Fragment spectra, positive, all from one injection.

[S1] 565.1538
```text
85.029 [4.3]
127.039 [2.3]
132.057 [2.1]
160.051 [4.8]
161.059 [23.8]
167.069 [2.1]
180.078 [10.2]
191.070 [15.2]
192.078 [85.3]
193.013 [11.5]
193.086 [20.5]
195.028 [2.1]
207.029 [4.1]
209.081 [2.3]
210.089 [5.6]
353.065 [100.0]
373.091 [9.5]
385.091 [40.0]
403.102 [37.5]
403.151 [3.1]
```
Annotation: C26H29O14+; most likely C26H28O14 as [M+H]+. No structure assigned. Observed at 244 s.
Peak assignments: 403.102 C20H19O9+; 385.091 C20H17O8+; 373.091 C19H17O8+; 353.065 C19H13O7+; 207.029 C10H7O5+; 193.086 C11H13O3+; 193.013 C9H5O5+; 192.078 C11H12O3+•; 191.070 C11H11O3+; 180.078 C10H12O3+•; 161.059 C10H9O2+; 85.029 C4H5O2+

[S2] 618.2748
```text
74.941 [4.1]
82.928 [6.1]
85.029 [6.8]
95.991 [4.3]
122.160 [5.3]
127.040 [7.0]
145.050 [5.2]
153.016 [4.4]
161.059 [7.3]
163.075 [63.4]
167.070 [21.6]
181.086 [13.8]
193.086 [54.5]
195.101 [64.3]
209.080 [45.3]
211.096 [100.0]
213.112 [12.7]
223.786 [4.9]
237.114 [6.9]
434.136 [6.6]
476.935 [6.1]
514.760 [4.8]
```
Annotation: C28H44NO14+; most likely C28H40O14 as [M+NH4]+. No structure assigned. Likely class: Lignan glycosides. Observed at 255 s.
Candidates for C28H40O14 [M+NH4]+, with the chance of each: 0.06 COc1cc(C(OC2OC(CO)C(O)C(O)C2O)C(CO)Oc2c(OC)cc(CCCO)cc2OC)cc(OC)c1O (in silico); 0.04 COc1cc(CCCO)cc(OC)c1OC(CO)C(O)c1cc(OC)c(OC2OC(CO)C(O)C(O)C2O)c(OC)c1 (in silico); 0.03 COc1cc(C(O)C(COC2OC(CO)C(O)C(O)C2O)Oc2c(OC)cc(CCCO)cc2OC)cc(OC)c1O (in silico); 0.87 other
Peak assignments: 213.112 C11H17O4+; 211.096 C11H15O4+; 209.080 C11H13O4+; 195.101 C11H15O3+; 193.086 C11H13O3+; 181.086 C10H13O3+; 167.070 C9H11O3+; 163.075 C10H11O2+; 161.059 C10H9O2+; 145.050 C6H9O4+; 127.040 C6H7O3+; 85.029 C4H5O2+

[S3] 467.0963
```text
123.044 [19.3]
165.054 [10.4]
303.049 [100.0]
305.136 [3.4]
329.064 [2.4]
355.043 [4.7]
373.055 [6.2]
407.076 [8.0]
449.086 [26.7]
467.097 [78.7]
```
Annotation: C24H19O10+; most likely C24H18O10 as [M+H]+. No structure assigned. Likely class: Diarylheptanoids. Observed at 256 s.
Candidates for C24H18O10 [M+H]+, with the chance of each: 0.11 O=C(O)CC(c1ccccc1O)c1c(O)cc(O)c2c(=O)c(O)c(-c3ccc(O)c(O)c3)oc12 (in silico); 0.89 other
Peak assignments: 467.097 precursor; 449.086 C24H17O9+ (H2O lost); 407.076 C22H15O8+ (C2H4O2 lost); 373.055 C18H13O9+ (C6H6O lost); 355.043 C18H11O8+; 303.049 C15H11O7+; 165.054 C9H9O3+; 123.044 C7H7O2+

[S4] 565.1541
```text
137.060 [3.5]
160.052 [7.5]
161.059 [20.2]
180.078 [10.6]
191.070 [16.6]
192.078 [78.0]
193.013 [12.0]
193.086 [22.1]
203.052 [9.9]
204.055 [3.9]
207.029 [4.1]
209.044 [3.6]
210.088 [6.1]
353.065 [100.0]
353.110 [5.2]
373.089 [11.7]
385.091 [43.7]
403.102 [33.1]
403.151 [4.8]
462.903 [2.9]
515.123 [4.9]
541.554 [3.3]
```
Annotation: C26H29O14+; most likely C26H28O14 as [M+H]+. No structure assigned. Likely class: Coumarinolignans. Observed at 247 s.
Peak assignments: 403.102 C20H19O9+; 385.091 C20H17O8+; 353.065 C19H13O7+; 207.029 C10H7O5+; 193.086 C11H13O3+; 193.013 C9H5O5+; 192.078 C11H12O3+•; 191.070 C11H11O3+; 180.078 C10H12O3+•; 161.059 C10H9O2+

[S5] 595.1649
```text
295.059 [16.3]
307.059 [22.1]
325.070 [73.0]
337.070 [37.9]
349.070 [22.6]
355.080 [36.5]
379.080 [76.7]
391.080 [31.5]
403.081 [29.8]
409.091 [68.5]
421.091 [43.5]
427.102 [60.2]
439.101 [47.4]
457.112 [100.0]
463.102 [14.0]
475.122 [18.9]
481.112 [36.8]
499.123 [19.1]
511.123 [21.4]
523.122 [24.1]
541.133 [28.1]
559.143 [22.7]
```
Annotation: Neutral formula C27H30O15 ([M+H]+); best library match Vicenin 2, SMILES O=c1cc(-c2ccc(O)cc2)oc2c(C3OC(CO)C(O)C(O)C3O)c(O)c(C3OC(CO)C(O)C(O)C3O)c(O)c12. Class: Phenylpropanoids and polyketides > Flavonoids. Observed at 227 s.
Peak assignments: 559.143 C27H27O13+ (2 H2O lost); 541.133 C27H25O12+ (3 H2O lost); 523.122 C27H23O11+ (H8O4 lost); 511.123 C26H23O11+ (CH8O4 lost); 499.123 C25H23O11+ (C2H8O4 lost); 481.112 C25H21O10+; 463.102 C25H19O9+; 457.112 C23H21O10+; 427.102 C22H19O9+; 355.080 C19H15O7+; 337.070 C19H13O6+; 325.070 C18H13O6+; 307.059 C18H11O5+; 295.059 C17H11O5+

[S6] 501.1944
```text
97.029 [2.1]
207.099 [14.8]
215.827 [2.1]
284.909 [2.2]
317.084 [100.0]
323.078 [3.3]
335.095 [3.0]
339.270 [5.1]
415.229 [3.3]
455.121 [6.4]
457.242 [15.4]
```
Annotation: Unknown. Observed at 255 s.

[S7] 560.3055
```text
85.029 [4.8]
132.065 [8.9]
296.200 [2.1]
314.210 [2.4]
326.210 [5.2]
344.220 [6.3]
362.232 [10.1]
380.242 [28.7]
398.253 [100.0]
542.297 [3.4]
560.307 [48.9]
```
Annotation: C27H46NO11+; most likely C27H45NO11 as [M+H]+. No structure assigned. Observed at 237 s.
Candidates for C27H45NO11 [M+H]+, with the chance of each: 0.07 OCC1NC(C(O)CCCCCCC(O)C(O)Cc2ccccc2)C(OC2OC(CO)C(O)C(O)C2O)C1O (in silico); 0.04 OCC1NC(C(O)CCCCCCC(O)C(O)Cc2ccccc2)C(O)C1OC1OC(CO)C(O)C(O)C1O (in silico); 0.89 other
Peak assignments: 560.307 precursor; 398.253 C21H36NO6+; 380.242 C21H34NO5+; 362.232 C21H32NO4+; 132.065 C5H10NO3+; 85.029 C4H5O2+

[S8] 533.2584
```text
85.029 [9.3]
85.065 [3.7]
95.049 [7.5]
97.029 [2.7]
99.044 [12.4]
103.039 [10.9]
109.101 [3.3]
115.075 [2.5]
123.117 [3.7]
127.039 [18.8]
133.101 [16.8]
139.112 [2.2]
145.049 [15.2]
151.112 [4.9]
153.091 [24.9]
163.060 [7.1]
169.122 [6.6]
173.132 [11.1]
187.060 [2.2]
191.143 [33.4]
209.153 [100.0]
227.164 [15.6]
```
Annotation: Ion formula C25H41O12+; adduct and structure open. Likely class: Saccharolipids. Observed at 251 s.
Peak assignments: 227.164 C13H23O3+; 209.153 C13H21O2+; 191.143 C13H19O+; 173.132 C13H17+; 169.122 C10H17O2+; 163.060 C6H11O5+; 153.091 C9H13O2+; 151.112 C10H15O+; 145.049 C6H9O4+; 133.101 C10H13+; 127.039 C6H7O3+; 103.039 C4H7O3+; 99.044 C5H7O2+; 95.049 C6H7O+; 85.029 C4H5O2+

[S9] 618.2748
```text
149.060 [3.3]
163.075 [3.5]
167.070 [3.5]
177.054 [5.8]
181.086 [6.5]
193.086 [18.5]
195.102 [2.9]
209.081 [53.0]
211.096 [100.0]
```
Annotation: C28H44NO14+; most likely C28H40O14 as [M+NH4]+. No structure assigned. Likely class: Lignan glycosides. Observed at 252 s.
Candidates for C28H40O14 [M+NH4]+, with the chance of each: 0.06 COc1cc(C(OC2OC(CO)C(O)C(O)C2O)C(CO)Oc2c(OC)cc(CCCO)cc2OC)cc(OC)c1O (in silico); 0.04 COc1cc(CCCO)cc(OC)c1OC(CO)C(O)c1cc(OC)c(OC2OC(CO)C(O)C(O)C2O)c(OC)c1 (in silico); 0.03 COc1cc(C(O)C(COC2OC(CO)C(O)C(O)C2O)Oc2c(OC)cc(CCCO)cc2OC)cc(OC)c1O (in silico); 0.87 other
Peak assignments: 211.096 C11H15O4+; 209.081 C11H13O4+; 193.086 C11H13O3+; 181.086 C10H13O3+; 177.054 C10H9O3+

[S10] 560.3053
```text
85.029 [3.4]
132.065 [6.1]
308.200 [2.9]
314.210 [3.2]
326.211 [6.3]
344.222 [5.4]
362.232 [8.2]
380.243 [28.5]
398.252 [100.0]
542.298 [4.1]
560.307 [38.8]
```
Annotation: C27H46NO11+; most likely C27H45NO11 as [M+H]+. No structure assigned. Observed at 227 s.
Candidates for C27H45NO11 [M+H]+, with the chance of each: 0.07 OCC1NC(C(O)CCCCCCC(O)C(O)Cc2ccccc2)C(OC2OC(CO)C(O)C(O)C2O)C1O (in silico); 0.04 OCC1NC(C(O)CCCCCCC(O)C(O)Cc2ccccc2)C(O)C1OC1OC(CO)C(O)C(O)C1O (in silico); 0.89 other
Peak assignments: 560.307 precursor; 542.298 C27H44NO10+ (H2O lost); 398.252 C21H36NO6+; 380.243 C21H34NO5+; 362.232 C21H32NO4+; 132.065 C5H10NO3+

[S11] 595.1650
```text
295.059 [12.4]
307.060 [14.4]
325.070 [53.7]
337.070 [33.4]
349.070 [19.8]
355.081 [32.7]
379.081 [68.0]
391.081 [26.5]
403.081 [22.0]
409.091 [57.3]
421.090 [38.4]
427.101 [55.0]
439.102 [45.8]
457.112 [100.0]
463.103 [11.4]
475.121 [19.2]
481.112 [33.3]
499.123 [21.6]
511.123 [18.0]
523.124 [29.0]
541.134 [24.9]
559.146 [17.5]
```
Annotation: [M+H]+, C27H30O15, O=c1cc(-c2ccc(O)cc2)oc2c(C3OC(CO)C(O)C(O)C3O)c(O)c(C3OC(CO)C(O)C(O)C3O)c(O)c12, Vicenin 2 [level 2]. Compound class: Phenylpropanoids and polyketides / Flavonoids. Observed at 228 s.
Peak assignments: 559.146 C27H27O13+ (2 H2O lost); 541.134 C27H25O12+ (3 H2O lost); 523.124 C27H23O11+ (H8O4 lost); 511.123 C26H23O11+ (CH8O4 lost); 499.123 C25H23O11+ (C2H8O4 lost); 481.112 C25H21O10+; 463.103 C25H19O9+; 457.112 C23H21O10+; 427.101 C22H19O9+; 355.081 C19H15O7+; 337.070 C19H13O6+; 325.070 C18H13O6+; 307.060 C18H11O5+; 295.059 C17H11O5+

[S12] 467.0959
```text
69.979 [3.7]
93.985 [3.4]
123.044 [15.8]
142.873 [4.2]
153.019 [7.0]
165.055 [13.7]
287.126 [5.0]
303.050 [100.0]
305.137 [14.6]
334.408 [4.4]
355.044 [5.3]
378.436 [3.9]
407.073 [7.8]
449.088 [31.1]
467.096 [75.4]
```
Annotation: C24H19O10+; most likely C24H18O10 as [M+H]+. No structure assigned. Likely class: Diarylheptanoids. Observed at 257 s.
Candidates for C24H18O10 [M+H]+, with the chance of each: 0.11 O=C(O)CC(c1ccccc1O)c1c(O)cc(O)c2c(=O)c(O)c(-c3ccc(O)c(O)c3)oc12 (in silico); 0.89 other
Peak assignments: 467.096 precursor; 449.088 C24H17O9+ (H2O lost); 355.044 C18H11O8+; 303.050 C15H11O7+; 165.055 C9H9O3+; 153.019 C7H5O4+; 123.044 C7H7O2+

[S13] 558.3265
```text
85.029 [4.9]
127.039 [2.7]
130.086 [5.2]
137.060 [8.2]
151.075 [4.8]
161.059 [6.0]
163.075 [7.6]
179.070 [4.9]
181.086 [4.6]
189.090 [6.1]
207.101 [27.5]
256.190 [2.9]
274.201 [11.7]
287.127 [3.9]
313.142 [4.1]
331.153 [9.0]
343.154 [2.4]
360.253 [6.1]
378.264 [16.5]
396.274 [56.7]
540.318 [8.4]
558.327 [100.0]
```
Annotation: Ion formula probably C28H48NO10+. Observed at 241 s.
Peak assignments: 558.327 precursor; 540.318 C28H46NO9+ (H2O lost); 396.274 C22H38NO5+; 378.264 C22H36NO4+; 360.253 C22H34NO3+; 287.127 C17H19O4+; 274.201 C14H28NO4+; 256.190 C14H26NO3+; 207.101 C12H15O3+; 189.090 C12H13O2+; 181.086 C10H13O3+; 179.070 C10H11O3+; 163.075 C10H11O2+; 161.059 C10H9O2+; 151.075 C9H11O2+; 137.060 C8H9O2+; 130.086 C6H12NO2+; 127.039 C6H7O3+; 85.029 C4H5O2+

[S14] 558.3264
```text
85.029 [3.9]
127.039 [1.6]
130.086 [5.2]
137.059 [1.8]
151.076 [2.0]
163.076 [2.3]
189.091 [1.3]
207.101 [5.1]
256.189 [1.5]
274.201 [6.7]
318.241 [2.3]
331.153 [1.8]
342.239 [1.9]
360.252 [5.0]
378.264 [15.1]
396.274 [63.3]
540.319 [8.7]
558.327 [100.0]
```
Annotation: Ion formula probably C28H48NO10+. Observed at 227 s.
Peak assignments: 558.327 precursor; 540.319 C28H46NO9+ (H2O lost); 396.274 C22H38NO5+; 378.264 C22H36NO4+; 360.252 C22H34NO3+; 274.201 C14H28NO4+; 207.101 C12H15O3+; 130.086 C6H12NO2+; 85.029 C4H5O2+

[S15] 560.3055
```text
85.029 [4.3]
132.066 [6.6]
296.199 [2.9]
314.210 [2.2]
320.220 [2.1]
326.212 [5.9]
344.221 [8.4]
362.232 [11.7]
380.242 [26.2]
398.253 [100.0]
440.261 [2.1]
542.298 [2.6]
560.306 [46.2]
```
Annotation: C27H46NO11+; most likely C27H45NO11 as [M+H]+. No structure assigned. Observed at 224 s.
Candidates for C27H45NO11 [M+H]+, with the chance of each: 0.07 OCC1NC(C(O)CCCCCCC(O)C(O)Cc2ccccc2)C(OC2OC(CO)C(O)C(O)C2O)C1O (in silico); 0.04 OCC1NC(C(O)CCCCCCC(O)C(O)Cc2ccccc2)C(O)C1OC1OC(CO)C(O)C(O)C1O (in silico); 0.89 other
Peak assignments: 560.306 precursor; 398.253 C21H36NO6+; 380.242 C21H34NO5+; 362.232 C21H32NO4+; 132.066 C5H10NO3+; 85.029 C4H5O2+

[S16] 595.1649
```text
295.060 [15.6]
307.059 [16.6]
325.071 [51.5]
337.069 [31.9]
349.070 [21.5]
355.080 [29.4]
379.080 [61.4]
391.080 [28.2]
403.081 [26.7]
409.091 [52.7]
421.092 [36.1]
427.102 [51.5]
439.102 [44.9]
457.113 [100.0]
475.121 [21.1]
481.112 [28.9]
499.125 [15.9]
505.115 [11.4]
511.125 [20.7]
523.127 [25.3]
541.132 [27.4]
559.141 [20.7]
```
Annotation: Vicenin 2, C27H30O15, [M+H]+, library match (level 2). SMILES O=c1cc(-c2ccc(O)cc2)oc2c(C3OC(CO)C(O)C(O)C3O)c(O)c(C3OC(CO)C(O)C(O)C3O)c(O)c12 Alternative with the same formula: 5,7-dihydroxy-3-(4-hydroxyphenyl)-6,8-bis[3,4,5-trihydroxy-6-(hydroxymethyl)oxan-2-yl]chromen-4-one (O=c1c(-c2ccc(O)cc2)coc2c(C3OC(CO)C(O)C(O)C3O)c(O)c(C3OC(CO)C(O)C(O)C3O)c(O)c12). Belongs to Flavonoids. Observed at 229 s.
Peak assignments: 541.132 C27H25O12+ (3 H2O lost); 511.125 C26H23O11+ (CH8O4 lost); 505.115 C27H21O10+ (H10O5 lost); 499.125 C25H23O11+ (C2H8O4 lost); 481.112 C25H21O10+; 457.113 C23H21O10+; 427.102 C22H19O9+; 355.080 C19H15O7+; 337.069 C19H13O6+; 325.071 C18H13O6+; 307.059 C18H11O5+; 295.060 C17H11O5+

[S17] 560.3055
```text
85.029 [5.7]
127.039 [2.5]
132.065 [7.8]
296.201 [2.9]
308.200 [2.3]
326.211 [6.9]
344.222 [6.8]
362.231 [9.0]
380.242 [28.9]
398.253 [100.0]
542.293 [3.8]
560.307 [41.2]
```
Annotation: C27H46NO11+; most likely C27H45NO11 as [M+H]+. No structure assigned. Observed at 226 s.
Candidates for C27H45NO11 [M+H]+, with the chance of each: 0.07 OCC1NC(C(O)CCCCCCC(O)C(O)Cc2ccccc2)C(OC2OC(CO)C(O)C(O)C2O)C1O (in silico); 0.04 OCC1NC(C(O)CCCCCCC(O)C(O)Cc2ccccc2)C(O)C1OC1OC(CO)C(O)C(O)C1O (in silico); 0.89 other
Peak assignments: 560.307 precursor; 398.253 C21H36NO6+; 380.242 C21H34NO5+; 362.231 C21H32NO4+; 132.065 C5H10NO3+; 85.029 C4H5O2+

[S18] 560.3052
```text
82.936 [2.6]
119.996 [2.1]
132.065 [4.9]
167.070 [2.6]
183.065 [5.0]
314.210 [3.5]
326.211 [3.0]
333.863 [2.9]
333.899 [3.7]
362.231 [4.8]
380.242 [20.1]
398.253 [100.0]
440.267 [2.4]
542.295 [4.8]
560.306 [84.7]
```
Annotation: C27H46NO11+; most likely C27H45NO11 as [M+H]+. No structure assigned. Observed at 220 s.
Candidates for C27H45NO11 [M+H]+, with the chance of each: 0.07 OCC1NC(C(O)CCCCCCC(O)C(O)Cc2ccccc2)C(OC2OC(CO)C(O)C(O)C2O)C1O (in silico); 0.04 OCC1NC(C(O)CCCCCCC(O)C(O)Cc2ccccc2)C(O)C1OC1OC(CO)C(O)C(O)C1O (in silico); 0.89 other
Peak assignments: 560.306 precursor; 542.295 C27H44NO10+ (H2O lost); 398.253 C21H36NO6+; 380.242 C21H34NO5+; 362.231 C21H32NO4+; 183.065 C9H11O4+; 132.065 C5H10NO3+

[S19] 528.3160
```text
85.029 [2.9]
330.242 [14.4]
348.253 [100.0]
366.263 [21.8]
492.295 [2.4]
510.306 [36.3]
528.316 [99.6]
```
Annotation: Ion formula probably C27H46NO9+. Observed at 241 s.
Peak assignments: 528.316 precursor; 510.306 C27H44NO8+ (H2O lost); 366.263 C21H36NO4+; 348.253 C21H34NO3+; 330.242 C21H32NO2+

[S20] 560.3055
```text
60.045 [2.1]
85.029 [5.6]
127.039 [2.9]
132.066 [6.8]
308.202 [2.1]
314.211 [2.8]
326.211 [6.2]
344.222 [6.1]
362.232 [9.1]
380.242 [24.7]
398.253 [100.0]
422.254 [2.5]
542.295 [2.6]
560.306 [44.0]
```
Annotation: C27H46NO11+; most likely C27H45NO11 as [M+H]+. No structure assigned. Observed at 223 s.
Candidates for C27H45NO11 [M+H]+, with the chance of each: 0.07 OCC1NC(C(O)CCCCCCC(O)C(O)Cc2ccccc2)C(OC2OC(CO)C(O)C(O)C2O)C1O (in silico); 0.04 OCC1NC(C(O)CCCCCCC(O)C(O)Cc2ccccc2)C(O)C1OC1OC(CO)C(O)C(O)C1O (in silico); 0.89 other
Peak assignments: 560.306 precursor; 398.253 C21H36NO6+; 380.242 C21H34NO5+; 362.232 C21H32NO4+; 132.066 C5H10NO3+; 85.029 C4H5O2+

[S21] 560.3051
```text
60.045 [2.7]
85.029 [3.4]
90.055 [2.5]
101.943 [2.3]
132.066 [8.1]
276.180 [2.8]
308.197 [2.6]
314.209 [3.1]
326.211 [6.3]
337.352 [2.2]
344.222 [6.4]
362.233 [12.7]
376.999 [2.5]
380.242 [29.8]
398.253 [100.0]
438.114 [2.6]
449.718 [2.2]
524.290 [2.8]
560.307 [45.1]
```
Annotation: C27H46NO11+; most likely C27H45NO11 as [M+H]+. No structure assigned. Observed at 221 s.
Candidates for C27H45NO11 [M+H]+, with the chance of each: 0.07 OCC1NC(C(O)CCCCCCC(O)C(O)Cc2ccccc2)C(OC2OC(CO)C(O)C(O)C2O)C1O (in silico); 0.04 OCC1NC(C(O)CCCCCCC(O)C(O)Cc2ccccc2)C(O)C1OC1OC(CO)C(O)C(O)C1O (in silico); 0.89 other
Peak assignments: 560.307 precursor; 398.253 C21H36NO6+; 380.242 C21H34NO5+; 362.233 C21H32NO4+; 132.066 C5H10NO3+

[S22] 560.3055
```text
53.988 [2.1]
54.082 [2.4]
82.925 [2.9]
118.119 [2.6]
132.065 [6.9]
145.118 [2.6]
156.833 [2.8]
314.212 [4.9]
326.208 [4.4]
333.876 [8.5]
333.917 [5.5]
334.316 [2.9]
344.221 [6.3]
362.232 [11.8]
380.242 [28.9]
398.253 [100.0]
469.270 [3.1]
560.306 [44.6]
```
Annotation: C27H46NO11+; most likely C27H45NO11 as [M+H]+. No structure assigned. Observed at 217 s.
Candidates for C27H45NO11 [M+H]+, with the chance of each: 0.07 OCC1NC(C(O)CCCCCCC(O)C(O)Cc2ccccc2)C(OC2OC(CO)C(O)C(O)C2O)C1O (in silico); 0.04 OCC1NC(C(O)CCCCCCC(O)C(O)Cc2ccccc2)C(O)C1OC1OC(CO)C(O)C(O)C1O (in silico); 0.89 other
Peak assignments: 560.306 precursor; 398.253 C21H36NO6+; 380.242 C21H34NO5+; 362.232 C21H32NO4+; 132.065 C5H10NO3+

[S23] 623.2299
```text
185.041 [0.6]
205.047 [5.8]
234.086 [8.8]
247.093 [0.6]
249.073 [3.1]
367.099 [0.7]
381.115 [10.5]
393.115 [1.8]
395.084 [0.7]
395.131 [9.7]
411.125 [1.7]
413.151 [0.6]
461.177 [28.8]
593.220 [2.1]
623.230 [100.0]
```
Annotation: C28H40NaO14+; most likely C28H40O14 as [M+Na]+. No structure assigned. Likely class: Lignan glycosides. Observed at 250 s.
Candidates for C28H40O14 [M+Na]+, with the chance of each: 0.16 COc1cc(CCCO)cc(OC)c1OC(CO)C(O)c1cc(OC)c(OC2OC(CO)C(O)C(O)C2O)c(OC)c1 (in silico); 0.84 other
Peak assignments: 623.230 precursor; 593.220 C27H38NaO13+ (CH2O lost); 461.177 C22H30NaO9+; 411.125 C17H24NaO10+; 395.131 C17H24NaO9+; 393.115 C17H22NaO9+; 381.115 C16H22NaO9+; 249.073 C11H14NaO5+; 234.086 C11H15NaO4+•; 205.047 C9H10NaO4+

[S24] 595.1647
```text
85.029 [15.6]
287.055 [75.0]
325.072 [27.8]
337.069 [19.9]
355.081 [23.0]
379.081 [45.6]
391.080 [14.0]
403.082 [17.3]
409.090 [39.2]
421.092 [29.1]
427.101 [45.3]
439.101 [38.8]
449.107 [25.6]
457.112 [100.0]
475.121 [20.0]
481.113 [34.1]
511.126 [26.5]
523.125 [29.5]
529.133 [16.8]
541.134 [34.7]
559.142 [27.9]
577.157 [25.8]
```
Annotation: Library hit: Vicenin 2; C27H30O15; [M+H]+; O=c1cc(-c2ccc(O)cc2)oc2c(C3OC(CO)C(O)C(O)C3O)c(O)c(C3OC(CO)C(O)C(O)C3O)c(O)c12. (Flavonoids). Observed at 218 s.
Peak assignments: 577.157 C27H29O14+ (H2O lost); 559.142 C27H27O13+ (2 H2O lost); 541.134 C27H25O12+ (3 H2O lost); 529.133 C26H25O12+ (CH6O3 lost); 523.125 C27H23O11+ (H8O4 lost); 511.126 C26H23O11+ (CH8O4 lost); 481.113 C25H21O10+; 475.121 C23H23O11+; 457.112 C23H21O10+; 427.101 C22H19O9+; 355.081 C19H15O7+; 337.069 C19H13O6+; 325.072 C18H13O6+; 287.055 C15H11O6+

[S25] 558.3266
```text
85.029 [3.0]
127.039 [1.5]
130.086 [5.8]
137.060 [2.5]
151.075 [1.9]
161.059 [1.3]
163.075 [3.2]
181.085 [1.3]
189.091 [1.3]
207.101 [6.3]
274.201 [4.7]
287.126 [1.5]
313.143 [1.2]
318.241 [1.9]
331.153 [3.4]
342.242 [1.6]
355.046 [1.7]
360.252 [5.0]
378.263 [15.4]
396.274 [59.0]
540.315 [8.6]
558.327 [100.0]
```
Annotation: Ion formula probably C28H48NO10+. Observed at 230 s.
Peak assignments: 558.327 precursor; 540.315 C28H46NO9+ (H2O lost); 396.274 C22H38NO5+; 378.263 C22H36NO4+; 360.252 C22H34NO3+; 274.201 C14H28NO4+; 207.101 C12H15O3+; 163.075 C10H11O2+; 137.060 C8H9O2+; 130.086 C6H12NO2+; 85.029 C4H5O2+

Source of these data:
Source: Tilia americana
Instrument: Orbitrap Fusion
Material: leaf
Setting: botanical garden, adult live plants
Dataset: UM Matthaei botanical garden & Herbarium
